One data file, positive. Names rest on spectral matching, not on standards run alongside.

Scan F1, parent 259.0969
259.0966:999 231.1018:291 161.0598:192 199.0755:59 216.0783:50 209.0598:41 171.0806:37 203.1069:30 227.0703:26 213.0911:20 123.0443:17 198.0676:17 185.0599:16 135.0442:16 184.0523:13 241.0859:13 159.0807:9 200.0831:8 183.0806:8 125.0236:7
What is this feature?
C15H14O4, seen as [M+H]+. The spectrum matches Yangonin, COc1ccc(C=Cc2cc(OC)cc(=O)o2)cc1 (MSI level 2). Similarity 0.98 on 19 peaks. RT = 1309 s.
Assigned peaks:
- 123.0443: C7H7O2+ (loss of C8H8O2)
- 125.0236: C6H5O3+ (loss of C9H10O)
- 135.0442: C8H7O2+ (loss of C7H8O2)
- 159.0807: C11H11O+ (loss of C4H4O3)
- 161.0598: C10H9O2+ (loss of C5H6O2)
- 171.0806: C12H11O+ (loss of C3H4O3)
- 183.0806: C13H11O+ (loss of C2H4O3)
- 185.0599: C12H9O2+ (loss of C3H6O2)
- 199.0755: C13H11O2+ (loss of C2H4O2)
- 203.1069: C13H15O2+ (loss of C2O2)
- 209.0598: C14H9O2+ (loss of CH6O2)
- 213.0911: C14H13O2+ (loss of CH2O2)
- 216.0783: C13H12O3+•
- 227.0703: C14H11O3+ (loss of CH4O)
- 231.1018: C14H15O3+ (loss of CO)
- 241.0859: C15H13O3+ (loss of H2O)
- 259.0966: precursor

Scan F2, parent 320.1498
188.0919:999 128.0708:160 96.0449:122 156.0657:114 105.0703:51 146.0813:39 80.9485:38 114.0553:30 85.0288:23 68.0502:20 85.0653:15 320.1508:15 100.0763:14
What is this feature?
Ion C17H22NO5+, likely [M+H]+ of C17H21NO5; structure open. RT = 1319 s.
Assigned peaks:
- 96.0449: C5H6NO+
- 105.0703: C8H9+
- 128.0708: C6H10NO2+ (loss of C11H12O3)
- 156.0657: C7H10NO3+ (loss of C10H12O2)
- 188.0919: C8H14NO4+ (loss of C9H8O)
- 320.1508: precursor

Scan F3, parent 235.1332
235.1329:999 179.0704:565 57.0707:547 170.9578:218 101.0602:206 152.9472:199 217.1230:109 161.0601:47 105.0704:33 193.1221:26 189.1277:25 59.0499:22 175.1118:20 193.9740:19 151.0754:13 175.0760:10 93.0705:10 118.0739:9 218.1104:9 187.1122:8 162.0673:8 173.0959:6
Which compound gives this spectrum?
The ion is C14H19O3+. RT = 1347 s.
Assigned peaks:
- 57.0707: C4H9+ (loss of C10H10O3)
- 101.0602: C5H9O2+ (loss of C9H10O)
- 105.0704: C8H9+ (loss of C6H10O3)
- 161.0601: C10H9O2+ (loss of C4H10O)
- 179.0704: C10H11O3+ (loss of C4H8)
- 189.1277: C13H17O+ (loss of CH2O2)
- 193.1221: C12H17O2+ (loss of C2H2O)
- 217.1230: C14H17O2+ (loss of H2O)
- 235.1329: precursor

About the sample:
Sample origin: Piper methysticum
Mass spectrometer: Q Exactive
Strain: Issa
Material: stem
Title: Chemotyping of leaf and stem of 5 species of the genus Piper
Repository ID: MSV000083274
